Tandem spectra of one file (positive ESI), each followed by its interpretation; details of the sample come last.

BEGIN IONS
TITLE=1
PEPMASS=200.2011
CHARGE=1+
88.076 14 C4H10NO+
90.977 2
95.086 1 C7H11+
102.091 10 C5H12NO+ loss of C7H14
116.107 3 C6H14NO+ loss of C6H12
128.951 3
135.945 1
146.961 2
158.962 1
200.201 100 precursor
END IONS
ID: Likely formula C12H25NO ([M+H]+, ion C12H26NO+). RT 4.8 min.
Candidates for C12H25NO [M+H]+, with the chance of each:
  N,N-Dimethyldecanamide, CCCCCCCCCC(=O)N(C)C 30%
  Dodecanamide, CCCCCCCCCCCC(N)=O 10%
  not listed 60%

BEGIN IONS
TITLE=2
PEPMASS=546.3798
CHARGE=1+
79.054 3 C6H7+
81.070 2 C6H9+
91.054 2 C7H7+
93.070 3 C7H9+
100.112 12 C6H14N+
107.085 2 C8H11+
144.102 8 C7H14NO2+
162.112 4 C7H16NO3+
236.150 16 C10H22NO5+
546.379 100 precursor
END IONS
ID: [M+H]+ of LDGTS 22:6, C32H51NO6 (rule-based lipid annotation). The chain is known only by its carbons and double bonds. RT 4.9 min.

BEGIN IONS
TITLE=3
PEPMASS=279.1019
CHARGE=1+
80.948 20
167.086 67 C13H11+
177.070 7 C14H9+
178.078 7
179.085 9 C14H11+
195.080 57 C14H11O+ loss of C4H4O2
205.065 7 C15H9O+ loss of C3H6O2
223.076 100 C15H11O2+ loss of C3H4O
233.060 22 C16H9O2+ loss of C2H6O
251.070 55 C16H11O3+ loss of C2H4
END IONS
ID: Composition C18H15O3+; not identified further. RT 5.0 min.

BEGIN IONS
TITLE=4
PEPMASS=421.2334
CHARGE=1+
80.948 3
82.879 2
90.977 2
146.982 35 C2H5NaO4P+
192.770 2
203.044 4 C6H13NaO4P+
221.055 12 C6H15NaO5P+
321.144 32 C12H27NaO6P+
346.943 2
421.233 100 precursor
END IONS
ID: Likely formula C18H39O7P ([M+Na]+, ion C18H39NaO7P+). Class: Organic phosphoric acids and derivatives. RT 5.2 min.
Candidates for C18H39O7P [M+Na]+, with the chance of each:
  Tri(butoxyethyl)phosphate, CCCCOCCOP(=O)(OCCOCCCC)OCCOCCCC 17%
  not listed 83%

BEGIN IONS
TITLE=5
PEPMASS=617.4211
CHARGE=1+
93.070 12 C7H9+
107.086 14 C8H11+
109.101 100 C8H13+
119.086 9 C9H11+
121.101 10 C9H13+
135.080 10 C9H11O+
145.101 11 C11H13+
147.080 15 C10H11O+
157.102 10 C12H13+
159.081 10 C11H11O+
END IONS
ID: Likely formula C40H56O5 ([M+H]+, ion C40H57O5+). RT 5.5 min.
Candidates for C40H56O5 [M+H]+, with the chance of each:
  Fucoxanthinol, CC(C=C=C1C(C)(C)CC(O)CC1(C)O)=CC=CC(C)=CC=CC=C(C)C=CC=C(C)C(=O)CC12OC1(C)CC(O)CC2(C)C 44%
  Allenicmytiloxanthin, CC(C=C=C1C(C)(C)CC(O)CC1(C)O)=CC=CC(C)=CC=CC=C(C)C=CC=C(C)C(O)=CC(=O)C1(C)CC(O)CC1(C)C 5%
  CC(C=CC=C(C)C=CC12OC1(C)CC(O)CC2(C)C)=CC=CC=C(C)C=CC=C(C=C=C1C(C)(C)CC(O)CC1(C)O)CO 5%
  not listed 46%

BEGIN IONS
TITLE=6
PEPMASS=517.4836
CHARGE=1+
81.070 76 C6H9+
83.086 32 C6H11+
95.086 100 C7H11+
97.101 40 C7H13+
109.101 59 C8H13+
121.101 27 C9H13+
123.117 33 C9H15+
135.117 17 C10H15+
427.429 17 C31H55+ loss of H10O5
445.439 22 C31H57O+ loss of H8O4
END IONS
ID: Likely formula C31H64O5 ([M+H]+, ion C31H65O5+). RT 5.8 min.

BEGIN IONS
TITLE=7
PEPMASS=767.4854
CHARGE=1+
107.086 6 C8H11+
119.085 8 C9H11+
121.101 4 C9H13+
133.101 7 C10H13+
145.101 7 C11H13+
157.101 5 C12H13+
201.073 100 C7H14NaO5+
589.401 24 C40H54NaO2+
767.485 17 precursor
END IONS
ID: Likely formula C47H68O7 ([M+Na]+, ion C47H68NaO7+). RT 7.5 min.

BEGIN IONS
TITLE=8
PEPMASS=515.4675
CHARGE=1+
81.070 70 C6H9+
83.086 31 C6H11+
95.086 100 C7H11+
97.101 27 C7H13+
109.101 64 C8H13+
111.117 13 C8H15+
121.101 24 C9H13+
123.117 31 C9H15+
135.117 21 C10H15+
443.423 14 C31H55O+ loss of H8O4
END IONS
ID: Likely formula C31H62O5 ([M+H]+, ion C31H63O5+). RT 8.0 min.
Candidates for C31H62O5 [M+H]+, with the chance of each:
  2-[2,2,3,3-tetrakis(2-hydroxyethyl)cyclohenicosyl]ethanol, OCCC1CCCCCCCCCCCCCCCCCCC(CCO)(CCO)C1(CCO)CCO 7%
  [2,2,3,3-tetrakis(hydroxymethyl)cyclohexacosyl]methanol, OCC1CCCCCCCCCCCCCCCCCCCCCCCC(CO)(CO)C1(CO)CO 6%
  not listed 87%

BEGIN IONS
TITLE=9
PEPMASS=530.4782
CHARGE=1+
81.034 14 C5H5O+
81.070 11 C6H9+
95.086 14 C7H11+
109.101 7 C8H13+
121.101 7 C9H13+
399.362 13 C28H47O+
415.394 12 C29H51O+
417.373 100 C28H49O2+
433.404 9 C29H53O2+ loss of C2H11NO3
459.420 16 C31H55O2+ loss of H9NO3
END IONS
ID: Likely formula C31H60O5 ([M+NH4]+, ion C31H64NO5+). RT 8.2 min.

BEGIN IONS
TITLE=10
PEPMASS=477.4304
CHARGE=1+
81.034 38 C5H5O+
81.070 29 C6H9+
91.054 14 C7H7+
95.049 13 C6H7O+
95.086 35 C7H11+
109.101 17 C8H13+
119.086 15 C9H11+
121.101 16 C9H13+
399.362 21 C28H47O+ loss of C3H10O2
417.373 100 C28H49O2+ loss of C3H8O
END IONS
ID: Likely formula C31H56O3 ([M+H]+, ion C31H57O3+). RT 8.2 min.

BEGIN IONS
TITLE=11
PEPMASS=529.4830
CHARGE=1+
81.070 77 C6H9+
83.086 29 C6H11+
95.086 100 C7H11+
97.101 30 C7H13+
109.101 63 C8H13+
121.101 26 C9H13+
123.117 30 C9H15+
135.117 24 C10H15+
401.377 22
443.425 24 C31H55O+ loss of CH10O4
END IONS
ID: Likely formula C32H64O5 ([M+H]+, ion C32H65O5+). RT 8.7 min.

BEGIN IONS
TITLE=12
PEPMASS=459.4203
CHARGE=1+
81.070 10 C6H9+
83.086 5 C6H11+
93.070 6 C7H9+
95.085 11 C7H11+
107.085 6 C8H11+
109.065 6 C7H9O+
109.101 6 C8H13+
123.081 4 C8H11O+
415.394 100 C29H51O+ loss of C2H4O
441.410 10 C31H53O+ loss of H2O
END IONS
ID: Ion formula probably C31H55O2+. RT 8.9 min.

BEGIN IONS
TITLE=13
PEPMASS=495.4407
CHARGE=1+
81.034 30 C5H5O+
81.070 51 C6H9+
93.070 24 C7H9+
95.086 60 C7H11+
107.086 24 C8H11+
109.101 36 C8H13+
121.102 34 C9H13+
417.373 100 C28H49O2+ loss of C3H10O2
433.404 90 C29H53O2+ loss of C2H6O2
459.419 57 C31H55O2+ loss of 2 H2O
END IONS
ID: Composition C31H59O4+; not identified further. RT 9.0 min.

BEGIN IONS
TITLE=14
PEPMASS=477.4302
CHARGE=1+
81.034 38 C5H5O+
81.070 27 C6H9+
95.086 34 C7H11+
109.101 18 C8H13+
119.086 15 C9H11+
121.101 15 C9H13+
133.101 14 C10H13+
399.362 22 C28H47O+ loss of C3H10O2
415.394 14 C29H51O+ loss of C2H6O2
417.373 100 C28H49O2+ loss of C3H8O
END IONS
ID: Likely formula C31H56O3 ([M+H]+, ion C31H57O3+). RT 9.0 min.

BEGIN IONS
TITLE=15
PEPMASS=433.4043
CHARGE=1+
79.054 7 C6H7+
81.034 6 C5H5O+
81.070 20 C6H9+
83.086 12 C6H11+
93.070 12 C7H9+
95.086 19 C7H11+
97.101 8 C7H13+
109.101 16 C8H13+
121.101 10 C9H13+
433.404 100 precursor
END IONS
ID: Composition C29H53O2+; not identified further. Co-elutes with scan 13, which gives this ion as a fragment: possibly formed in the source. RT 9.0 min.

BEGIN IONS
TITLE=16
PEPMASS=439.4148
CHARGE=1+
81.070 89 C6H9+
83.086 40 C6H11+
95.086 100 C7H11+
97.101 43 C7H13+
109.101 66 C8H13+
123.117 33 C9H15+
135.117 33 C10H15+
149.133 23 C11H17+
385.383 26 C28H49+ loss of 3 H2O
403.394 32 C28H51O+ loss of 2 H2O
END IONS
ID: Composition C28H55O3+; not identified further. RT 9.1 min.

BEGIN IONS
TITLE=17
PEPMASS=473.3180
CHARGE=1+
249.067 19 C13H14O3P+
305.131 45 C17H22O3P+
361.193 100 C21H30O3P+
417.255 32 C25H38O3P+ loss of C4H8
473.318 8 precursor
END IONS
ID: Likely formula C29H45O3P ([M+H]+, ion C29H46O3P+). RT 9.1 min.
Candidates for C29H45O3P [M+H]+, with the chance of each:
  CC(C)(C)c1ccc(OP(C)(=O)Oc2ccc(C(C)(C)C)cc2C(C)(C)C)c(C(C)(C)C)c1 25%
  bis(2,4-ditert-butylphenyl) methyl phosphite, COP(Oc1ccc(C(C)(C)C)cc1C(C)(C)C)Oc1ccc(C(C)(C)C)cc1C(C)(C)C 14%
  Cc1cc(C(C)(C)C)c(OP(O)Oc2ccc(C(C)(C)C)cc2C(C)(C)C)c(C(C)(C)C)c1 11%
  not listed 50%

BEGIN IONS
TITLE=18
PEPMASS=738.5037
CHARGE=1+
81.070 10 C6H9+
95.086 18 C7H11+
120.966 84
164.008 100 C2H8NNaO4P+
309.243 15 C19H33O3+
538.934 10
575.501 33
597.487 47
695.465 26 C37H69NaO8P+ loss of C2H5N
738.506 18 precursor
END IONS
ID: Likely formula C39H74NO8P ([M+Na]+, ion C39H74NNaO8P+). Class: Glycerophospholipids. RT 9.1 min.

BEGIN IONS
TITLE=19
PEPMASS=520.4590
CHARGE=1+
83.086 55 C6H11+
85.101 29 C6H13+
97.101 100 C7H13+
111.117 53 C8H15+
122.927 6
125.133 24 C9H17+
130.066 6
260.071 6
353.378 22 C24H49O+
466.396 7
END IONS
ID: Likely formula C29H58O6 ([M+NH4]+, ion C29H62NO6+). RT 9.2 min.

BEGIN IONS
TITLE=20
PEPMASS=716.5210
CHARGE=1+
81.070 18 C6H9+
83.086 13 C6H11+
95.086 22 C7H11+
97.101 13 C7H13+
107.085 8 C8H11+
109.101 9 C8H13+
121.101 13 C9H13+
135.117 12 C10H15+
575.504 100 C37H67O4+
684.427 9
END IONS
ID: phosphatidylethanolamine; PE 34:2; C39H74NO8P; [M+H]+. RT 9.3 min.

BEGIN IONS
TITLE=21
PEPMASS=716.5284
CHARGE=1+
81.070 19 C6H9+
83.086 14 C6H11+
95.086 20 C7H11+
97.101 10 C7H13+
109.101 10 C8H13+
121.101 11 C9H13+
135.117 12 C10H15+
140.053 10
260.147 16
575.504 100 C37H67O4+
END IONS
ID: Composition C39H75NO8P+; not identified further. RT 9.3 min.

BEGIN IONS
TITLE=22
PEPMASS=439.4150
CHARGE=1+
81.070 91 C6H9+
83.086 42 C6H11+
95.086 100 C7H11+
97.101 42 C7H13+
109.101 69 C8H13+
121.101 26 C9H13+
123.117 32 C9H15+
135.117 38 C10H15+
149.132 29 C11H17+
403.394 26 C28H51O+ loss of 2 H2O
END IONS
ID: Composition C28H55O3+; not identified further. RT 9.4 min.

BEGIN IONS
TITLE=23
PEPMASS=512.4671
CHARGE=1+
81.034 17 C5H5O+
81.070 17 C6H9+
95.086 20 C7H11+
109.101 10 C8H13+
121.101 13 C9H13+
399.362 15 C28H47O+
417.373 100 C28H49O2+ loss of C3H13NO2
433.405 11 C29H53O2+ loss of C2H9NO2
435.384 66 C28H51O3+ loss of C3H11NO
459.419 44 C31H55O2+ loss of 2 H2O + NH3
END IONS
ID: Ion formula probably C31H62NO4+. RT 9.6 min.

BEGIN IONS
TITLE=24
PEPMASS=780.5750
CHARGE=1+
144.102 8 C7H14NO2+
184.074 11
236.149 47 C10H22NO5+
264.886 5
317.321 5 C23H41+
485.876 5
493.501 5
502.350 6
520.365 18 C30H50NO6+
780.574 100 precursor
END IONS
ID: DGTS or DGTA betaine lipid; DGTS 38:8; C48H77NO7; [M+H]+. Only the total of carbons and double bonds is known. RT 9.6 min.

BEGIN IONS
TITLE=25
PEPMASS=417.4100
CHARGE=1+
79.054 9 C6H7+
81.034 29 C5H5O+
81.070 20 C6H9+
91.054 11 C7H7+
95.085 22 C7H11+
119.085 15 C9H11+
121.101 11 C9H13+
133.101 13 C10H13+
137.096 9 C9H13O+
417.410 100 precursor
END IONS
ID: Ion formula probably C29H53O+. RT 9.6 min.

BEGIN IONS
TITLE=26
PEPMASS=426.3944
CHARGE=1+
76.040 100 C2H6NO2+
81.070 34 C6H9+
83.086 35 C6H11+
95.086 53 C7H11+
97.101 32 C7H13+
109.101 40 C8H13+
111.117 18 C8H15+
123.117 17 C9H15+
333.352 14 C24H45+ loss of C2H7NO3
351.362 14 C24H47O+ loss of C2H5NO2
END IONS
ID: Likely formula C26H51NO3 ([M+H]+, ion C26H52NO3+). RT 9.6 min.

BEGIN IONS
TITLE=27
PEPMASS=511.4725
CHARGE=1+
81.070 87 C6H9+
83.086 22 C6H11+
95.086 100 C7H11+
97.101 30 C7H13+
109.101 81 C8H13+
121.101 40 C9H13+
123.117 26 C9H15+
135.117 38 C10H15+
425.413 23 C31H53+ loss of CH10O4
443.423 44 C31H55O+ loss of CH8O3
END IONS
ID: Composition C32H63O4+; not identified further. RT 10.0 min.

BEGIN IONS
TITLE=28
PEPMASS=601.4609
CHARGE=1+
81.070 100 C6H9+
93.070 18 C7H9+
95.086 42 C7H11+
105.070 27 C8H9+
107.085 19 C8H11+
109.101 32 C8H13+
119.086 33 C9H11+
133.101 28 C10H13+
145.101 32 C11H13+
157.101 29 C12H13+
END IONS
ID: Best formula C41H60O3 as [M+H]+; not identified further. RT 10.0 min.

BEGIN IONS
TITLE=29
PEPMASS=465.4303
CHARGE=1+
81.070 69 C6H9+
83.086 32 C6H11+
93.070 21 C7H9+
95.086 100 C7H11+
97.101 21 C7H13+
109.101 48 C8H13+
123.117 32 C9H15+
135.117 23 C10H15+
429.407 24 C30H53O+ loss of 2 H2O
447.418 38 C30H55O2+ loss of H2O
END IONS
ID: Composition C30H57O3+; not identified further. RT 10.1 min.

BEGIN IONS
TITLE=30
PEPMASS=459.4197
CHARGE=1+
81.034 22 C5H5O+
81.070 42 C6H9+
93.070 18 C7H9+
95.086 39 C7H11+
105.070 18 C8H9+
109.101 19 C8H13+
121.101 13 C9H13+
417.372 12 C28H49O2+ loss of C3H6
441.409 19 C31H53O+ loss of H2O
459.420 100 precursor
END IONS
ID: Composition C31H55O2+; not identified further. RT 10.1 min.

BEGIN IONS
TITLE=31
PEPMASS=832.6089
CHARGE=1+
144.101 18 C7H14NO2+
162.112 7 C7H16NO3+
236.149 100 C10H22NO5+
236.172 5
502.355 17 C30H48NO5+
520.363 40 C30H50NO6+
530.386 9 C32H52NO5+
548.393 14 C32H54NO6+
745.553 11
832.610 82 precursor
END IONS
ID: Level 3: DGTS 42:10 | C52H81NO7 | [M+H]+. Only the total of carbons and double bonds is known. RT 10.2 min.

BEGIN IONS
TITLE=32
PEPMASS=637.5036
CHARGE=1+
81.070 14 C6H9+
95.086 17 C7H11+
165.127 35 C11H17O+
191.143 15 C13H19O+
261.222 23 C18H29O+
289.216 100 C19H29O2+
307.226 29 C19H31O3+
313.274 59 C19H37O3+
363.253 14 C22H35O4+
619.493 29 C38H67O6+ loss of H2O
END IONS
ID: Ion formula probably C38H69O7+. RT 10.3 min.

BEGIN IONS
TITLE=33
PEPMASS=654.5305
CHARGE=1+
95.086 16 C7H11+
165.127 30 C11H17O+
191.143 13 C13H19O+
261.221 22 C18H29O+
289.216 100 C19H29O2+
307.227 29 C19H31O3+
313.274 61 C19H37O3+
363.253 16
601.483 21 C38H65O5+ loss of 2 H2O + NH3
619.493 54 C38H67O6+ loss of H2O + NH3
END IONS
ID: Likely formula C38H68O7 ([M+NH4]+, ion C38H72NO7+). RT 10.3 min.

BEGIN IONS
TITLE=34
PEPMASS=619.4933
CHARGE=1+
81.070 9 C6H9+
95.086 18 C7H11+
165.128 31 C11H17O+
191.143 14 C13H19O+
261.222 20 C18H29O+
289.216 100 C19H29O2+
307.227 14 C19H31O3+
313.274 34 C19H37O3+
363.253 19 C22H35O4+
619.494 34 precursor
END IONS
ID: Ion formula probably C38H67O6+. Possibly an in-source product of scan 32. RT 10.3 min.

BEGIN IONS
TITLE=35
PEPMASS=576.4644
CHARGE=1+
77.006 6 C2H5OS+
85.101 10 C6H13+
97.101 9 C7H13+
105.001 100 C3H5O2S+
111.117 10 C8H15+
123.011 9 C3H7O3S+
291.198 5 C15H31O3S+
345.210 10
531.406 11 C30H59O5S+ loss of C2H7N
END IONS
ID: Likely formula C32H62O5S ([M+NH4]+, ion C32H66NO5S+). RT 10.4 min.

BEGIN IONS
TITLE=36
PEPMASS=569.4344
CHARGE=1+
81.070 7 C6H9+
95.086 12 C7H11+
105.070 8 C8H9+
107.086 9 C8H11+
109.101 100 C8H13+
119.086 10 C9H11+
121.101 13 C9H13+
127.112 11 C8H15O+
133.101 8 C10H13+
147.117 7 C11H15+
END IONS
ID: Likely formula C40H56O2 ([M+H]+, ion C40H57O2+). RT 10.6 min.
Candidates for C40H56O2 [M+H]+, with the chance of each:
  Zeaxanthin, CC(C=CC=C(C)C=CC1=C(C)CC(O)CC1(C)C)=CC=CC=C(C)C=CC=C(C)C=CC1=C(C)CC(O)CC1(C)C 30%
  CC(C=CC=C(C)C=CC1=C(C)CCCC1(C)C)=CC=CC=C(C)C=CC=C(C)C1=CC2C(C)(C)CC(O)CC2(C)O1 5%
  Cryptocapsin, CC(C=CC=C(C)C=CC(=O)C1(C)CC(O)CC1(C)C)=CC=CC=C(C)C=CC=C(C)C=CC1=C(C)CCCC1(C)C 4%
  not listed 61%

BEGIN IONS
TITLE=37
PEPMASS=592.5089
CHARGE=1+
81.070 27 C6H9+
95.086 6 C7H11+
107.086 7 C8H11+
109.065 7 C7H9O+
109.101 16 C8H13+
123.117 72 C9H15+
151.112 100 C10H15O+
END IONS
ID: Formula only (level 4): ion C40H66NO2+; adduct uncertain. RT 11.1 min.

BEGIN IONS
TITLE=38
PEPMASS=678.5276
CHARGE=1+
113.060 8 C6H9O2+
341.269 4 C20H37O4+
363.251 13 C20H36NaO4+
591.459 100
604.491 20
678.528 55 precursor
END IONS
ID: Ion formula probably C38H73NNaO7+. RT 11.5 min.

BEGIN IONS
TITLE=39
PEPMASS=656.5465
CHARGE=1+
144.102 15 C7H14NO2+
162.113 4 C7H16NO3+
236.149 88 C10H22NO5+
428.337 31 C24H46NO5+
446.348 57 C24H48NO6+
656.546 100 precursor
END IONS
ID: Level 3: DGTS 28:0 | C38H73NO7 | [M+H]+. Only the total of carbons and double bonds is known. RT 11.5 min.

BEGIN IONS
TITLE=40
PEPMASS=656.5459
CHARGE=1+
105.997 3
144.102 12 C7H14NO2+
236.149 67 C10H22NO5+
428.338 23 C24H46NO5+
446.348 47 C24H48NO6+
656.546 100 precursor
END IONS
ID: Fragments are those of a DGTS or DGTA betaine lipid. Mass fits DGTS 28:0, C38H73NO7, as [M+H]+. RT 12.0 min.

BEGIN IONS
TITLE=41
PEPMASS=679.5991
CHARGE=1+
97.076 5 C5H9N2+
115.087 100 C5H11N2O+
116.071 12 C5H10NO2+
265.252 4 C18H33O+
361.323 7 C23H41N2O+
379.332 33 C23H43N2O2+
380.316 10 C23H42NO3+
397.345 25
661.585 4 C41H77N2O4+ loss of H2O
679.598 24 precursor
END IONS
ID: Likely formula C41H78N2O5 ([M+H]+, ion C41H79N2O5+). RT 13.7 min.
Candidates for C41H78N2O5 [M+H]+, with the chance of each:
  CCCCCCCCC=CCCCCCCCC(=O)OC(CCCCCCCCCCCCCCC)CC(=O)NC(CCCN)C(=O)O (in silico) 10%
  CCCCCCCCC=CCCCCCCCC(=O)OC(CCCCCCCCC)CCCCCCCC(=O)NC(CCCN)C(=O)O 10%
  not listed 80%

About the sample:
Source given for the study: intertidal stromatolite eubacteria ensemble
MS platform: Q Exactive
Preparation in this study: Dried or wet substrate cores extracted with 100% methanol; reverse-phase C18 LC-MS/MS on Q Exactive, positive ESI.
Material: stromatolite substrate core
Method: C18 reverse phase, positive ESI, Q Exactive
Setting: Middle of pool
Time: day 1
Extract: methanol (100%)
Core depth: bottom
Dataset: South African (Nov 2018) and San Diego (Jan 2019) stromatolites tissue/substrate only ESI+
